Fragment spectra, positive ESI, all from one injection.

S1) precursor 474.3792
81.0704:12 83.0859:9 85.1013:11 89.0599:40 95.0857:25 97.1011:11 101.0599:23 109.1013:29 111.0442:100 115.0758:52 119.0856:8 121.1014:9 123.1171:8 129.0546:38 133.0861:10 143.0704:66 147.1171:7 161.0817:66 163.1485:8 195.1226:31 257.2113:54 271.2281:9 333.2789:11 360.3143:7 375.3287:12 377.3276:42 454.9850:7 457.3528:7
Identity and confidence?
Tentative composition C26H52NO6+. Estimated probability 0.84. It comes off at 11.8 min.
Peak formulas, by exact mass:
  81.0704 = C6H9+
  83.0859 = C6H11+
  85.1013 = C6H13+
  95.0857 = C7H11+
  97.1011 = C7H13+
  101.0599 = C5H9O2+
  109.1013 = C8H13+
  111.0442 = C6H7O2+
  115.0758 = C6H11O2+
  119.0856 = C9H11+
  121.1014 = C9H13+
  123.1171 = C9H15+
  129.0546 = C6H9O3+
  143.0704 = C7H11O3+
  147.1171 = C11H15+
  161.0817 = C7H13O4+
  163.1485 = C12H19+
  195.1226 = C8H19O5+
  257.2113 = C15H29O3+
  271.2281 = C16H31O3+
  377.3276 = C21H45O5+
  457.3528 = C26H49O6+

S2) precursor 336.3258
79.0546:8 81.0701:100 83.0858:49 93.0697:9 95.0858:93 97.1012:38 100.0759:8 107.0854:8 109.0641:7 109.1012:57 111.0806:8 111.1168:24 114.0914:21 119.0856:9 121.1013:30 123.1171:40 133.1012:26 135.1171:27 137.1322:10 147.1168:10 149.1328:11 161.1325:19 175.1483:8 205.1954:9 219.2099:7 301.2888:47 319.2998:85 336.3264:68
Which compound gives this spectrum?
Ion formula C22H42NO+; adduct and structure open. Estimated probability 0.99. It comes off at 12.0 min.
Peak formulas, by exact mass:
  79.0546 = C6H7+
  81.0701 = C6H9+
  83.0858 = C6H11+
  93.0697 = C7H9+
  95.0858 = C7H11+
  97.1012 = C7H13+
  100.0759 = C5H10NO+
  107.0854 = C8H11+
  109.0641 = C7H9O+
  109.1012 = C8H13+
  111.0806 = C7H11O+
  111.1168 = C8H15+
  114.0914 = C6H12NO+
  119.0856 = C9H11+
  121.1013 = C9H13+
  123.1171 = C9H15+
  133.1012 = C10H13+
  135.1171 = C10H15+
  137.1322 = C10H17+
  147.1168 = C11H15+
  149.1328 = C11H17+
  161.1325 = C12H17+
  175.1483 = C13H19+
  205.1954 = C15H25+
  301.2888 = C22H37+
  319.2998 = C22H39O+
  336.3264 = C22H42NO+ (precursor)

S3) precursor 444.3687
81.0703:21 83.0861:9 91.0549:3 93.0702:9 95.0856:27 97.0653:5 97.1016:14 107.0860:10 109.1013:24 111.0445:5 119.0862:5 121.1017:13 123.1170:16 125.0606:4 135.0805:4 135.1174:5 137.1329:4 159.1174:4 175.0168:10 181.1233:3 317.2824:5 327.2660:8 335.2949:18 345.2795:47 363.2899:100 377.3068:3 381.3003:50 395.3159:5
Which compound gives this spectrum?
Ion formula C25H50NO5+; adduct and structure open. Estimated probability 1.00. It comes off at 11.6 min.
Peak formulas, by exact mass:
  81.0703 = C6H9+
  83.0861 = C6H11+
  93.0702 = C7H9+
  95.0856 = C7H11+
  97.0653 = C6H9O+
  97.1016 = C7H13+
  107.0860 = C8H11+
  109.1013 = C8H13+
  111.0445 = C6H7O2+
  119.0862 = C9H11+
  121.1017 = C9H13+
  123.1170 = C9H15+
  125.0606 = C7H9O2+
  135.0805 = C9H11O+
  135.1174 = C10H15+
  137.1329 = C10H17+
  335.2949 = C22H39O2+
  345.2795 = C23H37O2+
  363.2899 = C23H39O3+
  381.3003 = C23H41O4+
  395.3159 = C24H43O4+

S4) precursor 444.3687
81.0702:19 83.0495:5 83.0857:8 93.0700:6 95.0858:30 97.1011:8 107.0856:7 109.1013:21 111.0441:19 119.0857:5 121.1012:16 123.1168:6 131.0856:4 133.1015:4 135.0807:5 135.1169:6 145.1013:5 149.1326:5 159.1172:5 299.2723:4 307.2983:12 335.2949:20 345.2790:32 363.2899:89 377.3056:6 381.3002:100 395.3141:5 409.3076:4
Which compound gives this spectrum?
Ion formula C25H50NO5+; adduct and structure open. Estimated probability 1.00. It comes off at 11.6 min.
Peak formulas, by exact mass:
  81.0702 = C6H9+
  83.0495 = C5H7O+
  83.0857 = C6H11+
  93.0700 = C7H9+
  95.0858 = C7H11+
  97.1011 = C7H13+
  107.0856 = C8H11+
  109.1013 = C8H13+
  111.0441 = C6H7O2+
  119.0857 = C9H11+
  121.1012 = C9H13+
  123.1168 = C9H15+
  131.0856 = C10H11+
  133.1015 = C10H13+
  135.0807 = C9H11O+
  135.1169 = C10H15+
  145.1013 = C11H13+
  149.1326 = C11H17+
  159.1172 = C12H15+
  335.2949 = C22H39O2+
  345.2790 = C23H37O2+
  363.2899 = C23H39O3+
  377.3056 = C24H41O3+
  381.3002 = C23H41O4+

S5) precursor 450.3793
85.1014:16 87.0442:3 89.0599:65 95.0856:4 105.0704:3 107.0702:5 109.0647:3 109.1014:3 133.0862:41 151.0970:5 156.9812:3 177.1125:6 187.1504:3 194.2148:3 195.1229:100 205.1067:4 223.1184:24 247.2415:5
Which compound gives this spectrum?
C24H52NO6+; most likely C24H48O6 as [M+NH4]+. No structure assigned. Estimated probability 0.90. It comes off at 11.7 min.
Peak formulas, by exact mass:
  85.1014 = C6H13+
  95.0856 = C7H11+
  107.0702 = C4H11O3+
  151.0970 = C6H15O4+
  195.1229 = C8H19O5+
  205.1067 = C9H17O5+
  223.1184 = C9H19O6+
  247.2415 = C18H31+

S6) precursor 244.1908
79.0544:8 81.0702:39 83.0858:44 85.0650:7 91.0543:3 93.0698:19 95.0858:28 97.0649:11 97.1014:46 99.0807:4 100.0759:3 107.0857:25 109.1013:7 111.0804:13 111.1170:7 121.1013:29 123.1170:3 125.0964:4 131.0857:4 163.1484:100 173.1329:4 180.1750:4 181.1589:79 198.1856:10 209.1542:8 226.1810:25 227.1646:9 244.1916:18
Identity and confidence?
Ion formula C13H26NO3+; adduct and structure open. Estimated probability 1.00. It comes off at 11.4 min.
Peak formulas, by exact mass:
  79.0544 = C6H7+
  81.0702 = C6H9+
  83.0858 = C6H11+
  85.0650 = C5H9O+
  93.0698 = C7H9+
  95.0858 = C7H11+
  97.0649 = C6H9O+
  97.1014 = C7H13+
  107.0857 = C8H11+
  109.1013 = C8H13+
  111.0804 = C7H11O+
  111.1170 = C8H15+
  121.1013 = C9H13+
  163.1484 = C12H19+
  181.1589 = C12H21O+
  198.1856 = C12H24NO+
  209.1542 = C13H21O2+
  226.1810 = C13H24NO2+
  227.1646 = C13H23O3+
  244.1916 = C13H26NO3+ (precursor)

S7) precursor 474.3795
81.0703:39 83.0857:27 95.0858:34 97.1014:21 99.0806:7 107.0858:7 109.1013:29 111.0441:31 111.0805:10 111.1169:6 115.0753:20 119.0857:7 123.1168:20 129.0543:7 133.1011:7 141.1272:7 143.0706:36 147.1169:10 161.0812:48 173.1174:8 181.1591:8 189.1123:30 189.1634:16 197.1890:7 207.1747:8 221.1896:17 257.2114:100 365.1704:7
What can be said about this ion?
Tentative composition C26H52NO6+. Estimated probability 0.72. It comes off at 11.7 min.
Peak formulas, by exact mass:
  81.0703 = C6H9+
  83.0857 = C6H11+
  95.0858 = C7H11+
  97.1014 = C7H13+
  99.0806 = C6H11O+
  107.0858 = C8H11+
  109.1013 = C8H13+
  111.0441 = C6H7O2+
  111.0805 = C7H11O+
  111.1169 = C8H15+
  115.0753 = C6H11O2+
  119.0857 = C9H11+
  123.1168 = C9H15+
  129.0543 = C6H9O3+
  133.1011 = C10H13+
  141.1272 = C9H17O+
  143.0706 = C7H11O3+
  147.1169 = C11H15+
  161.0812 = C7H13O4+
  173.1174 = C9H17O3+
  181.1591 = C12H21O+
  189.1123 = C9H17O4+
  189.1634 = C14H21+
  207.1747 = C14H23O+
  221.1896 = C15H25O+
  257.2114 = C15H29O3+

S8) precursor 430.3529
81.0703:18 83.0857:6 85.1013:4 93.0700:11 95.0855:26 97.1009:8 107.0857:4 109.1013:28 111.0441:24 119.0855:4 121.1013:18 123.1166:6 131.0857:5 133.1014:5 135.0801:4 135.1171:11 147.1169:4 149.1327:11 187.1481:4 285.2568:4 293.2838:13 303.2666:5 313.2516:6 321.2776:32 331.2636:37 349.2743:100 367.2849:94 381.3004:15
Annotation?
C24H48NO5+; most likely C24H44O5 as [M+NH4]+. No structure assigned. Estimated probability 0.99. It comes off at 11.5 min.
Structure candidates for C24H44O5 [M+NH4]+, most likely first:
  CCCCCCCCCCCCCCCCC1(OC)C=CC(CC(=O)OC)OO1 17%
  other 83%
Peak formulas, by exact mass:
  81.0703 = C6H9+
  83.0857 = C6H11+
  85.1013 = C6H13+
  93.0700 = C7H9+
  95.0855 = C7H11+
  97.1009 = C7H13+
  109.1013 = C8H13+
  111.0441 = C6H7O2+
  119.0855 = C9H11+
  121.1013 = C9H13+
  123.1166 = C9H15+
  131.0857 = C10H11+
  133.1014 = C10H13+
  135.1171 = C10H15+
  149.1327 = C11H17+
  293.2838 = C20H37O+
  331.2636 = C22H35O2+
  349.2743 = C22H37O3+
  367.2849 = C22H39O4+
  381.3004 = C23H41O4+

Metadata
Source given for the study: environmental samples
Mass spectrometer: Q-Exactive
Preparation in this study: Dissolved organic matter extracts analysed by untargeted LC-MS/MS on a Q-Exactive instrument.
Material: seawater dissolved organic matter extract
Method: Q-Exactive LC-MS/MS
Dataset: DOM Scripps Pier - 02162016
Tags: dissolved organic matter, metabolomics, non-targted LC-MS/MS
